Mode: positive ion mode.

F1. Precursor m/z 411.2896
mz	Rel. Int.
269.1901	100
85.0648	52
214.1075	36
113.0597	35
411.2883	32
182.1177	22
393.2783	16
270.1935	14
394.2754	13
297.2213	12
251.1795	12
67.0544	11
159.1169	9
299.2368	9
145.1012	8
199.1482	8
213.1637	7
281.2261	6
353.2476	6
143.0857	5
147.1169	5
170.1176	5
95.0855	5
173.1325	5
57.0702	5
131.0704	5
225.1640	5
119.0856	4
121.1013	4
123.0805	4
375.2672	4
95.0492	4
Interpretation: Composition C27H39O3+; not identified further. Estimated probability 1.00. tR 6.1 min.
Annotated peaks: 57.0702 C4H9+; 67.0544 C5H7+; 85.0648 C5H9O+; 95.0492 C6H7O+; 95.0855 C7H11+; 113.0597 C6H9O2+; 119.0856 C9H11+; 121.1013 C9H13+; 123.0805 C8H11O+; 131.0704 C6H11O3+; 143.0857 C11H11+; 145.1012 C11H13+; 147.1169 C11H15+; 159.1169 C12H15+; 173.1325 C13H17+; 199.1482 C15H19+; 213.1637 C16H21+ (C11H18O3 lost); 225.1640 C17H21+ (C10H18O3 lost); 251.1795 C19H23+ (C8H16O3 lost); 269.1901 C19H25O+ (C8H14O2 lost); 281.2261 C21H29+ (C6H10O3 lost); 297.2213 C21H29O+ (C6H10O2 lost); 299.2368 C21H31O+ (C6H8O2 lost); 353.2476 C24H33O2+ (C3H6O lost); 375.2672 C27H35O+ (2 H2O lost); 393.2783 C27H37O2+ (H2O lost); 411.2883 precursor

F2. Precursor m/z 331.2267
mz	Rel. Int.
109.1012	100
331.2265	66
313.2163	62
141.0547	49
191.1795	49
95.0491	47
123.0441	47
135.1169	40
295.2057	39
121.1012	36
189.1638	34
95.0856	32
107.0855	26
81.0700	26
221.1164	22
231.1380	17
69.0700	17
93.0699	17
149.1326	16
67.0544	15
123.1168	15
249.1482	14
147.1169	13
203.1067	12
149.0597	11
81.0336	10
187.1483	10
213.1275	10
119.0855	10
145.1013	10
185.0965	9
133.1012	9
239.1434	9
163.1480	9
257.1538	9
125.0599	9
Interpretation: C21H31O3+; most likely C21H30O3 as [M+H]+. No structure assigned. Estimated probability 0.89. tR 6.1 min.
Annotated peaks: 67.0544 C5H7+; 69.0700 C5H9+; 81.0336 C5H5O+; 81.0700 C6H9+; 93.0699 C7H9+; 95.0491 C6H7O+; 95.0856 C7H11+; 107.0855 C8H11+; 109.1012 C8H13+; 119.0855 C9H11+; 121.1012 C9H13+; 123.0441 C7H7O2+; 123.1168 C9H15+; 125.0599 C7H9O2+; 133.1012 C10H13+ (C11H18O3 lost); 135.1169 C10H15+ (C11H16O3 lost); 141.0547 C7H9O3+ (C14H22 lost); 145.1013 C11H13+ (C10H18O3 lost); 147.1169 C11H15+ (C10H16O3 lost); 149.0597 C9H9O2+ (C12H22O lost); 149.1326 C11H17+ (C10H14O3 lost); 163.1480 C12H19+ (C9H12O3 lost); 185.0965 C13H13O+ (C8H18O2 lost); 187.1483 C14H19+ (C7H12O3 lost); 189.1638 C14H21+ (C7H10O3 lost); 191.1795 C14H23+ (C7H8O3 lost); 203.1067 C13H15O2+ (C8H16O lost); 213.1275 C15H17O+ (C6H14O2 lost); 221.1164 C13H17O3+ (C8H14 lost); 231.1380 C15H19O2+ (C6H12O lost); 249.1482 C15H21O3+ (C6H10 lost); 257.1538 C17H21O2+ (C4H10O lost); 295.2057 C21H27O+ (2 H2O lost); 313.2163 C21H29O2+ (H2O lost); 331.2265 precursor

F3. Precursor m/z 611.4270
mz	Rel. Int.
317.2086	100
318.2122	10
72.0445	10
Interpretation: No confident match or formula. tR 6.1 min.

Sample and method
Sample origin: Alternaria
Mass spectrometer: Q Exactive
Material: fungal culture extract
Time: 3 weeks
Extract: ethyl acetate
Method: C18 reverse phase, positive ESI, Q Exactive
Title: Chemical and Genetic Fungal Diversity
Keywords: LCMS, ALTERNARIA
Accession: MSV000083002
